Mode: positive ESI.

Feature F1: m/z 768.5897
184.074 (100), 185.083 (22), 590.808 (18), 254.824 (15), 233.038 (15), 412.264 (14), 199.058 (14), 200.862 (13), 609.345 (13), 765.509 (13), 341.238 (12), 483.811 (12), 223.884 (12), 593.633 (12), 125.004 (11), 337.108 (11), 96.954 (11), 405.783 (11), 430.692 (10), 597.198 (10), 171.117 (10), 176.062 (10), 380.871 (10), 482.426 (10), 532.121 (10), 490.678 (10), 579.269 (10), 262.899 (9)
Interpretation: Peaks explained: 184.074 C5H15NO4P+, 171.117 C13H15+. Level 3: PC O-36:4 | C44H82NO7P | [M+H]+. Retention 506 s.

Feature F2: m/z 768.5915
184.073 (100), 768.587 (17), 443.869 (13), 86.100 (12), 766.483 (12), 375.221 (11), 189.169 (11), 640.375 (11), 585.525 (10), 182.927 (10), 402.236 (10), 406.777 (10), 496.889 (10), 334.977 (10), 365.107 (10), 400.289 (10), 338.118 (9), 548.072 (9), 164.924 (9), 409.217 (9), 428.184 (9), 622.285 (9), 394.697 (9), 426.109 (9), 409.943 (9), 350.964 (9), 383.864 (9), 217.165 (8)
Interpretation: Lipid: PC O-36:4 (C44H82NO7P, [M+H]+). Only the total of carbons and double bonds is known. Retention 468 s.

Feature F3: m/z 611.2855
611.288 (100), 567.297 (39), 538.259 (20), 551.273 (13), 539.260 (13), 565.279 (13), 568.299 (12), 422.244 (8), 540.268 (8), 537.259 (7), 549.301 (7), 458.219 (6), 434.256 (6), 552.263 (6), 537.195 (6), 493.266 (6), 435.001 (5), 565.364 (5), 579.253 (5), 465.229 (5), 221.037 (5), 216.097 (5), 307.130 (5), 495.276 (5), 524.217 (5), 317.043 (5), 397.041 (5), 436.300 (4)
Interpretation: Ion formula C35H39N4O6+; adduct and structure open. Likely class: Tetrapyrroles and derivatives. Retention 382 s.
Chance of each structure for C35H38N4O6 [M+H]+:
  C=CC1=C(C)C(C=c2[nH]c(=Cc3[nH]c(C=C4NC(=O)C(C)=C4C=C)c(C)c3CCC(=O)OC)c(CCC(=O)OC)c2C)=NC1=O 0.19
  C=Cc1c(C)c2cc3nc(c(CC(=O)O)c4[nH]c(c(C)c5nc(cc1[nH]2)C(C)=C5CC)c(C)c4C(=O)O)C(CCC(=O)O)C3C 0.09
  C=CC1=C(C)c2cc3nc(c(CC(=O)O)c4[nH]c(cc5[nH]c(cc1n2)c(C)c5CC)c(C)c4C(=O)O)C(CCC(=O)O)C3CC 0.05
  CCC1c2cc3[nH]c4c(c3C)C(=O)C(C(=O)O)c4c3nc(cc4[nH]c(cc(n2)C1C)c(C(C)=O)c4C)C(C)C3CCC(=O)OC 0.05
  C=Cc1c(C)c2cc3nc(c(CC(=O)OC)c4nc(cc5[nH]c(cc1[nH]2)c(C)c5CC)C(C)=C4C(=O)O)C(CCC(=O)O)C3C 0.05
  something else 0.57

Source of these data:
Source given for the study: Porites
Acquired on: maXis
Study design: Metabolomics of coral and algal interface samples, with Porites coral listed as the organism. Blanks and pooled QC runs are included.
Method: maXis QTOF
Dataset: Coral Interface Metabolomics
Accession: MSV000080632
